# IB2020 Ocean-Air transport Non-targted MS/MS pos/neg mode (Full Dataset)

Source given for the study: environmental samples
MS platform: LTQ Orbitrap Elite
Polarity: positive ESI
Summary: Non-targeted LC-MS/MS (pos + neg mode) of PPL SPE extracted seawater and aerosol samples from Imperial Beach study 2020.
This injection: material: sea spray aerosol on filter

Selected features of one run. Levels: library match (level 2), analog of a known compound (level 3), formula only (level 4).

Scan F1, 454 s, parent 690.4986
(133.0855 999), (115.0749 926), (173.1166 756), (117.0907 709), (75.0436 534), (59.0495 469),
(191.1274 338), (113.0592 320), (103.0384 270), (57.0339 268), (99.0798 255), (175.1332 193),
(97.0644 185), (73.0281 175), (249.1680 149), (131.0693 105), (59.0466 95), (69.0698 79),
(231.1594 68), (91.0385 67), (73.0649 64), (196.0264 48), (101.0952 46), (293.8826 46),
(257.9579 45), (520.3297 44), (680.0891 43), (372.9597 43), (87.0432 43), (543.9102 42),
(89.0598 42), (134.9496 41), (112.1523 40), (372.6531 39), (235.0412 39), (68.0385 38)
Likely formula C33H68O13 ([M+NH4]+, ion C33H72NO13+). Confidence 0.93.
Annotated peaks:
  249.1680: C12H25O5+
  191.1274: C9H19O4+
  175.1332: C9H19O3+
  173.1166: C9H17O3+
  133.0855: C6H13O3+
  131.0693: C6H11O3+
  117.0907: C6H13O2+
  115.0749: C6H11O2+
  113.0592: C6H9O2+
  103.0384: C4H7O3+
  101.0952: C6H13O+
  99.0798: C6H11O+
  97.0644: C6H9O+
  91.0385: C3H7O3+
  89.0598: C4H9O2+
  87.0432: C4H7O2+
  75.0436: C3H7O2+
  73.0649: C4H9O+
  73.0281: C3H5O2+
  69.0698: C5H9+
  59.0495: C3H7O+
  57.0339: C3H5O+

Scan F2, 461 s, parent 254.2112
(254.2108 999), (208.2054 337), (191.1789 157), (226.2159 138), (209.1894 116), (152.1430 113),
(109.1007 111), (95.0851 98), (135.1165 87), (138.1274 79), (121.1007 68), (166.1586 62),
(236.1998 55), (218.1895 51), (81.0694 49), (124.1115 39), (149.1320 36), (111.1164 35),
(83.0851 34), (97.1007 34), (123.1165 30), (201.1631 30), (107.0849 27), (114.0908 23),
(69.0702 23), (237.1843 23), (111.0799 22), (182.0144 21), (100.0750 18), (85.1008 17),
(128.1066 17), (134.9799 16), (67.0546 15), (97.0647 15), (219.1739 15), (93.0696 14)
Composition C15H28NO2+; not identified further. Confidence 0.96.
Annotated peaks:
  254.2108: precursor
  237.1843: C15H25O2+ loss of NH3
  236.1998: C15H26NO+ loss of H2O
  226.2159: C14H28NO+ loss of CO
  219.1739: C15H23O+ loss of H2O + NH3
  218.1895: C15H24N+ loss of 2 H2O
  209.1894: C14H25O+ loss of CH3NO
  208.2054: C14H26N+ loss of CH2O2
  201.1631: C15H21+ loss of 2 H2O + NH3
  191.1789: C14H23+ loss of CH5NO2
  166.1586: C11H20N+ loss of C4H8O2
  152.1430: C10H18N+
  149.1320: C11H17+
  138.1274: C9H16N+
  135.1165: C10H15+
  128.1066: C7H14NO+
  124.1115: C8H14N+
  123.1165: C9H15+
  121.1007: C9H13+
  114.0908: C6H12NO+
  111.1164: C8H15+
  111.0799: C7H11O+
  109.1007: C8H13+
  107.0849: C8H11+
  100.0750: C5H10NO+
  97.1007: C7H13+
  97.0647: C6H9O+
  95.0851: C7H11+
  93.0696: C7H9+
  85.1008: C6H13+
  83.0851: C6H11+
  81.0694: C6H9+
  69.0702: C5H9+
  67.0546: C5H7+

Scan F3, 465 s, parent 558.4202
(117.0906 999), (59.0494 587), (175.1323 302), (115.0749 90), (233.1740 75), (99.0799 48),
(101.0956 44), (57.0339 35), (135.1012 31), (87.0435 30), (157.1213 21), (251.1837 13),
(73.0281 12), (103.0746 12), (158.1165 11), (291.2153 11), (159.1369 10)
Best structure, with high confidence: PPG (9), CC(O)COC(C)COC(C)COC(C)COC(C)COC(C)COC(C)COC(C)COC(C)CO (C27H56O10, [M+NH4]+). Class: Organooxygen compounds. Confidence 0.95.
Chance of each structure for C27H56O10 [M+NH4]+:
  PPG (9), CC(O)COC(C)COC(C)COC(C)COC(C)COC(C)COC(C)COC(C)COC(C)CO (95%)
  none of these (5%)
Annotated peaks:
  233.1740: C12H25O4+
  175.1323: C9H19O3+
  117.0906: C6H13O2+
  115.0749: C6H11O2+
  101.0956: C6H13O+
  99.0799: C6H11O+
  59.0494: C3H7O+

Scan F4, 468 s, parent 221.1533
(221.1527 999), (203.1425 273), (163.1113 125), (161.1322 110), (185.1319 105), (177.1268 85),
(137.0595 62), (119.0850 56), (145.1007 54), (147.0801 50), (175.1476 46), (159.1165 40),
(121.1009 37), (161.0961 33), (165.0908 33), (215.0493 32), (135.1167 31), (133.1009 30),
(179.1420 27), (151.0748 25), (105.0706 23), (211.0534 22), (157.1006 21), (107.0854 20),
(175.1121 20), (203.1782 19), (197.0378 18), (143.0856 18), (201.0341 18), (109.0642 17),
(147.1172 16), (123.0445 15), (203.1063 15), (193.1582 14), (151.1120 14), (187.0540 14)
Likely formula C14H20O2 ([M+H]+, ion C14H21O2+). Confidence 0.84.
Chance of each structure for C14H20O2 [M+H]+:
  2,10,10-trimethyltricyclo[6.3.0.01,5]undecane-3,7-dione, CC1C(=O)CC2CC(=O)C3CC(C)(C)CC213 (7%)
  3,3,5-trimethyltricyclo[6.3.0.01,5]undecane-2,10-dione, CC1(C)CC2(C)CCC3CC(=O)CC32C1=O (5%)
  CC(=O)C1C(=O)CCC2=CCCC(C)C21C (3%)
  none of these (85%)
Annotated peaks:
  221.1527: precursor
  203.1425: C14H19O+ loss of H2O
  193.1582: C13H21O+ loss of CO
  185.1319: C14H17+ loss of 2 H2O
  179.1420: C12H19O+ loss of C2H2O
  177.1268: C12H17O+ loss of C2H4O
  175.1476: C13H19+ loss of CH2O2
  175.1121: C12H15O+ loss of C2H6O
  165.0908: C10H13O2+ loss of C4H8
  163.1113: C11H15O+ loss of C3H6O
  161.1322: C12H17+ loss of C2H4O2
  161.0961: C11H13O+ loss of C3H8O
  159.1165: C12H15+ loss of C2H6O2
  157.1006: C12H13+ loss of C2H8O2
  151.1120: C10H15O+ loss of C4H6O
  151.0748: C9H11O2+ loss of C5H10
  147.1172: C11H15+ loss of C3H6O2
  147.0801: C10H11O+ loss of C4H10O
  145.1007: C11H13+ loss of C3H8O2
  143.0856: C11H11+ loss of C3H10O2
  137.0595: C8H9O2+ loss of C6H12
  135.1167: C10H15+ loss of C4H6O2
  133.1009: C10H13+ loss of C4H8O2
  123.0445: C7H7O2+ loss of C7H14
  121.1009: C9H13+
  119.0850: C9H11+
  109.0642: C7H9O+
  107.0854: C8H11+

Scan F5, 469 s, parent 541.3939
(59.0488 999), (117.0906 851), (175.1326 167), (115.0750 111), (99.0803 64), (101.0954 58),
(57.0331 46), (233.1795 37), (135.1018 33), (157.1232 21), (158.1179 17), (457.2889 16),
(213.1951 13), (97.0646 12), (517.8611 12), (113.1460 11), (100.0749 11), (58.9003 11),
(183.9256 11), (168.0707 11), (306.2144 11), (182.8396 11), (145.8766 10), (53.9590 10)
[M+H]+ of PPG (9) (C27H56O10); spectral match. CC(O)COC(C)COC(C)COC(C)COC(C)COC(C)COC(C)COC(C)COC(C)CO. Class: Organooxygen compounds.
Annotated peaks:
  175.1326: C9H19O3+
  117.0906: C6H13O2+
  115.0750: C6H11O2+
  101.0954: C6H13O+
  99.0803: C6H11O+
  59.0488: C3H7O+
  57.0331: C3H5O+

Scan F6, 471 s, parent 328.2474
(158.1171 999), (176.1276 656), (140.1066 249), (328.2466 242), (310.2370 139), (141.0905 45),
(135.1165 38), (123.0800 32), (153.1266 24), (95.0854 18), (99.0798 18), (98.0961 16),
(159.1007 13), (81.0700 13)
C18H33NO4, [M+H]+: CC(C)CC1NC(=O)CCCCCCCC(C)OC(=O)CC1O or an isomer (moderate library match).
Annotated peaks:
  328.2466: precursor
  310.2370: C18H32NO3+ loss of H2O
  176.1276: C8H18NO3+
  158.1171: C8H16NO2+
  140.1066: C8H14NO+
  135.1165: C10H15+
  123.0800: C8H11O+

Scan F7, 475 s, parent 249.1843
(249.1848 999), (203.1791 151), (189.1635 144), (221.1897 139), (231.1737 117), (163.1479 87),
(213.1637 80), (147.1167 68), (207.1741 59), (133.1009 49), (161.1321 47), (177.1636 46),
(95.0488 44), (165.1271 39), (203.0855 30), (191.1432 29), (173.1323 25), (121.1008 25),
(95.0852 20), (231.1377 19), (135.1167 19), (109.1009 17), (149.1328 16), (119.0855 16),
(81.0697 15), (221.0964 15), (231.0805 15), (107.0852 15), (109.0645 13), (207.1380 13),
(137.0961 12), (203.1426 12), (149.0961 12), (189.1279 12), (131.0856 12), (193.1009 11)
Likely formula C16H24O2 ([M+H]+, ion C16H25O2+). Confidence 0.75.
Annotated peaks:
  249.1848: precursor
  231.1737: C16H23O+ loss of H2O
  221.1897: C15H25O+ loss of CO
  213.1637: C16H21+ loss of 2 H2O
  207.1741: C14H23O+ loss of C2H2O
  207.1380: C13H19O2+ loss of C3H6
  203.1791: C15H23+ loss of CH2O2
  203.1426: C14H19O+ loss of C2H6O
  191.1432: C13H19O+ loss of C3H6O
  189.1635: C14H21+ loss of C2H4O2
  177.1636: C13H21+ loss of C3H4O2
  173.1323: C13H17+ loss of C3H8O2
  165.1271: C11H17O+ loss of C5H8O
  163.1479: C12H19+ loss of C4H6O2
  161.1321: C12H17+ loss of C4H8O2
  149.1328: C11H17+
  149.0961: C10H13O+
  147.1167: C11H15+
  137.0961: C9H13O+
  135.1167: C10H15+
  133.1009: C10H13+
  131.0856: C10H11+
  121.1008: C9H13+
  119.0855: C9H11+
  109.1009: C8H13+
  109.0645: C7H9O+
  107.0852: C8H11+
  95.0852: C7H11+
  95.0488: C6H7O+
  81.0697: C6H9+

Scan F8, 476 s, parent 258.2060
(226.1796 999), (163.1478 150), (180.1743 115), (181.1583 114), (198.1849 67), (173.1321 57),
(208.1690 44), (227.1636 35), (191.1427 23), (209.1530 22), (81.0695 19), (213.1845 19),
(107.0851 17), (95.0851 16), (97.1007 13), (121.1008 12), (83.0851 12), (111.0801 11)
Likely formula C14H27NO3 ([M+H]+, ion C14H28NO3+). Class: Fatty Acyls. Confidence 0.98.
Chance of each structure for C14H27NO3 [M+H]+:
  COC(=O)CCCCCCCCCCCC(N)=O (in silico) (9%)
  14-amino-14-oxotetradecanoic acid, NC(=O)CCCCCCCCCCCCC(=O)O (in silico) (3%)
  none of these (88%)
Annotated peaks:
  226.1796: C13H24NO2+ loss of CH4O
  208.1690: C13H22NO+ loss of CH6O2
  198.1849: C12H24NO+ loss of C2H4O2
  181.1583: C12H21O+ loss of C2H7NO2
  180.1743: C12H22N+ loss of C2H6O3
  173.1321: C13H17+ loss of CH11NO3
  163.1478: C12H19+ loss of C2H9NO3

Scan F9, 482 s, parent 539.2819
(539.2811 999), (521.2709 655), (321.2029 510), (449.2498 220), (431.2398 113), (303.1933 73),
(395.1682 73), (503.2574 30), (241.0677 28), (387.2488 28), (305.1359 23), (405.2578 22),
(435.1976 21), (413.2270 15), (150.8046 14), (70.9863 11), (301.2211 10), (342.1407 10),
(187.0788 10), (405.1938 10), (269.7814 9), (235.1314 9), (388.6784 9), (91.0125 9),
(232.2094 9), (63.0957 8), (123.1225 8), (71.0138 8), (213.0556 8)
Likely formula C26H44O10 ([M+Na]+, ion C26H44NaO10+). Confidence 0.99.
Annotated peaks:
  539.2811: precursor
  521.2709: C26H42NaO9+ loss of H2O
  449.2498: C23H38NaO7+ loss of C3H6O3
  431.2398: C23H36NaO6+
  387.2488: C22H36NaO4+
  321.2029: C17H30NaO4+
  241.0677: C9H14NaO6+

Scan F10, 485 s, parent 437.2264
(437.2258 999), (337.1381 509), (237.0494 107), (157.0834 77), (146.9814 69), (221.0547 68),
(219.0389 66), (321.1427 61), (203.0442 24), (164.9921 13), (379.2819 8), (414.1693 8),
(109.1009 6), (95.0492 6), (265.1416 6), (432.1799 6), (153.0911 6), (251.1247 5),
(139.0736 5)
Likely formula C18H39O8P ([M+Na]+, ion C18H39NaO8P+). Class: Organic phosphoric acids and derivatives. Confidence 0.97.
Chance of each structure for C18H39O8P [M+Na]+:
  bis(2-butoxyethyl) 2-(4-hydroxybutoxy)ethyl phosphate, CCCCOCCOP(=O)(OCCOCCCC)OCCOCCCCO (36%)
  bis(2-butoxyethyl) 2-(3-hydroxybutoxy)ethyl phosphate, CCCCOCCOP(=O)(OCCOCCCC)OCCOCCC(C)O (25%)
  bis(2-butoxyethyl) 2-(2-hydroxybutoxy)ethyl phosphate, CCCCOCCOP(=O)(OCCOCCCC)OCCOCC(O)CC (in silico) (4%)
  none of these (35%)
Annotated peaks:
  437.2258: precursor
  337.1381: C12H27NaO7P+
  321.1427: C12H27NaO6P+
  237.0494: C6H15NaO6P+
  221.0547: C6H15NaO5P+
  219.0389: C6H13NaO5P+
  203.0442: C6H13NaO4P+
  157.0834: C6H14NaO3+
  146.9814: C2H5NaO4P+

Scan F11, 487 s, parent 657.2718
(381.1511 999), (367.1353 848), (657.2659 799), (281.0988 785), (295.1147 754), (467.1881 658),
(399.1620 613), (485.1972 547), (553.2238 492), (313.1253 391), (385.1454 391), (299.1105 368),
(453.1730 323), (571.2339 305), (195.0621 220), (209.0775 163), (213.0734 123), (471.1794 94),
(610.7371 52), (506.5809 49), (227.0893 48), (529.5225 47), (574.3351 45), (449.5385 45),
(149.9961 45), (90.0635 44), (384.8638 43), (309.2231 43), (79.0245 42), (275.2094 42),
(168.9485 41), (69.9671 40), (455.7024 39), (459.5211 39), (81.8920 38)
Unassigned.

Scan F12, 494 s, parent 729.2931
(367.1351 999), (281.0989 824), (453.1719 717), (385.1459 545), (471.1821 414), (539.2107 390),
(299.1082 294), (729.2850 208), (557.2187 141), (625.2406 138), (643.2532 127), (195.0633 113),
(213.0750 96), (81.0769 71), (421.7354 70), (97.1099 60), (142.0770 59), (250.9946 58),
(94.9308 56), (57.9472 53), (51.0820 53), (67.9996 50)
Likely formula C32H50O17 ([M+Na]+, ion C32H50NaO17+). Class: Carboxylic acids and derivatives. Confidence 0.98.
Chance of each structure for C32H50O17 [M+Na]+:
  CC(O)CC(=O)OC(C)CC(=O)OC(C)CC(=O)OC(C)CC(=O)OC(C)CC(=O)OC(C)CC(=O)OC(C)CC(=O)OC(C)CC(=O)O (in silico) (23%)
  none of these (77%)
Annotated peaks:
  729.2850: precursor
  643.2532: C28H44NaO15+ loss of C4H6O2
  557.2187: C24H38NaO13+
  539.2107: C26H35O12+
  471.1821: C20H32NaO11+
  453.1719: C20H30NaO10+
  385.1459: C16H26NaO9+
  367.1351: C16H24NaO8+
  281.0989: C12H18NaO6+
  213.0750: C10H13O5+

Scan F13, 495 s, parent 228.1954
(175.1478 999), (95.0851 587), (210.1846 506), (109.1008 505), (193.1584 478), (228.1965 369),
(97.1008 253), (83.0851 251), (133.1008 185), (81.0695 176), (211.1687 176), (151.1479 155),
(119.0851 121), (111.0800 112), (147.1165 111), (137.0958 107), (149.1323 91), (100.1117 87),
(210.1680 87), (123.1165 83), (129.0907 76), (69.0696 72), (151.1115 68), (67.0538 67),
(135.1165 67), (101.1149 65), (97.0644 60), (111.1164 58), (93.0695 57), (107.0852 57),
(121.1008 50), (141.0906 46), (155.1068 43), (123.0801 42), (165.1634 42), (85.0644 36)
Composition C13H26NO2+; not identified further. Class: Fatty Acyls. Confidence 1.00.
Annotated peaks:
  228.1965: precursor
  211.1687: C13H23O2+ loss of NH3
  210.1846: C13H24NO+ loss of H2O
  193.1584: C13H21O+ loss of H2O + NH3
  175.1478: C13H19+ loss of 2 H2O + NH3
  165.1634: C12H21+ loss of CH5NO2
  155.1068: C9H15O2+ loss of C4H11N
  151.1479: C11H19+ loss of C2H7NO2
  151.1115: C10H15O+ loss of C3H11NO
  149.1323: C11H17+ loss of C2H9NO2
  147.1165: C11H15+ loss of C2H11NO2
  141.0906: C8H13O2+ loss of C5H13N
  135.1165: C10H15+ loss of C3H11NO2
  133.1008: C10H13+ loss of C3H13NO2
  129.0907: C7H13O2+ loss of C6H13N
  123.1165: C9H15+
  123.0801: C8H11O+
  121.1008: C9H13+
  119.0851: C9H11+
  111.1164: C8H15+
  111.0800: C7H11O+
  109.1008: C8H13+
  107.0852: C8H11+
  100.1117: C6H14N+
  97.1008: C7H13+
  97.0644: C6H9O+
  95.0851: C7H11+
  93.0695: C7H9+
  83.0851: C6H11+
  81.0695: C6H9+
  69.0696: C5H9+
  67.0538: C5H7+

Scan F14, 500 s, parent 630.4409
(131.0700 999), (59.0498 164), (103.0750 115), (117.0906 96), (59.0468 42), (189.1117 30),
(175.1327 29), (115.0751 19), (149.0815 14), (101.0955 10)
Likely formula C30H60O12 ([M+NH4]+, ion C30H64NO12+). Confidence 0.95.
Chance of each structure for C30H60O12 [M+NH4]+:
  CC(O)COC(C)COC(C)COC(C)COC(C)COC(C)COC(C)COC(C)COC(C)COC(C)C(=O)O (in silico) (9%)
  CC(O)COC(C)COC(C)COC(C)COC(C)COC(C)COC(C)COC(C)COC(C)COCCC(=O)O (6%)
  none of these (85%)
Annotated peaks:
  131.0700: C6H11O3+
  117.0906: C6H13O2+
  103.0750: C5H11O2+
  59.0498: C3H7O+

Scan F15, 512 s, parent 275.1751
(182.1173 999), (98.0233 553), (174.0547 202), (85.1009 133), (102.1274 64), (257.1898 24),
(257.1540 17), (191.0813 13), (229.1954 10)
Likely formula C16H22N2O2 ([M+H]+, ion C16H23N2O2+). Class: Benzene and substituted derivatives. Confidence 0.97.
Annotated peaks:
  182.1173: C10H16NO2+ loss of C6H7N
  174.0547: C10H8NO2+
  102.1274: C6H16N+
  98.0233: C4H4NO2+
  85.1009: C6H13+

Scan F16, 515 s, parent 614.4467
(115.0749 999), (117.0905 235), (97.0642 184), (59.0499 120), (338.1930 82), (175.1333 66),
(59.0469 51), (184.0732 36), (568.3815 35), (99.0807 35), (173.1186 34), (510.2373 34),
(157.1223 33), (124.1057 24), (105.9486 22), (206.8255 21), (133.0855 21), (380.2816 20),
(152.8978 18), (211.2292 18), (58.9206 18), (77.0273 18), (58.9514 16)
Likely formula C30H60O11 ([M+NH4]+, ion C30H64NO11+). Class: Organooxygen compounds. Confidence 0.92.
Chance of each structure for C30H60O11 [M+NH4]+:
  CC(O)COC(C)COC(C)COC(C)COC(C)COC(C)COC(C)COC(C)COC(C)COCC1CO1 (in silico) (13%)
  none of these (87%)
Annotated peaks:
  175.1333: C9H19O3+
  117.0905: C6H13O2+
  115.0749: C6H11O2+
  97.0642: C6H9O+
  59.0499: C3H7O+

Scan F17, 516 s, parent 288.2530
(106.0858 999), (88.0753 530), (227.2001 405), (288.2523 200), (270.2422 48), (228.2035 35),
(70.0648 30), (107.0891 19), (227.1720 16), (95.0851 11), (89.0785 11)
[M+H]+, C16H33NO3, CCCCCCCCCCCC(=O)N(CCO)CCO, Lauryl diethanolamide [level 2] Chain, branch and double-bond positions are not determined. Compound class: Fatty Acyls.
Annotated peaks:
  288.2523: precursor
  270.2422: C16H32NO2+ loss of H2O
  227.2001: C14H27O2+ loss of C2H7NO
  106.0858: C4H12NO2+
  88.0753: C4H10NO+
  70.0648: C4H8N+

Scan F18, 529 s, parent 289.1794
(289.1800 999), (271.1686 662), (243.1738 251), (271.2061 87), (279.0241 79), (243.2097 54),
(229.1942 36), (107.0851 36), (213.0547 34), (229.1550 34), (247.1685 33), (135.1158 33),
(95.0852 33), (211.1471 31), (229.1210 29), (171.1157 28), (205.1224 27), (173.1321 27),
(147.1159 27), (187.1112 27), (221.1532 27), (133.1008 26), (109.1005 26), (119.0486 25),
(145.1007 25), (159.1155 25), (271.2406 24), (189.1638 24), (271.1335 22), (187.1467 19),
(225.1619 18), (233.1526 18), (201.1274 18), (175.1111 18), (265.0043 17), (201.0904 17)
Composition C18H25O3+; not identified further. Confidence 0.98.
Annotated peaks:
  289.1800: precursor
  271.1686: C18H23O2+ loss of H2O
  247.1685: C16H23O2+ loss of C2H2O
  243.1738: C17H23O+ loss of CH2O2
  229.1210: C15H17O2+ loss of C3H8O
  221.1532: C14H21O2+ loss of C4H4O
  211.1471: C16H19+ loss of C2H6O3
  205.1224: C13H17O2+ loss of C5H8O
  187.1112: C13H15O+
  173.1321: C13H17+
  171.1157: C13H15+
  147.1159: C11H15+
  135.1158: C10H15+
  107.0851: C8H11+
  95.0852: C7H11+
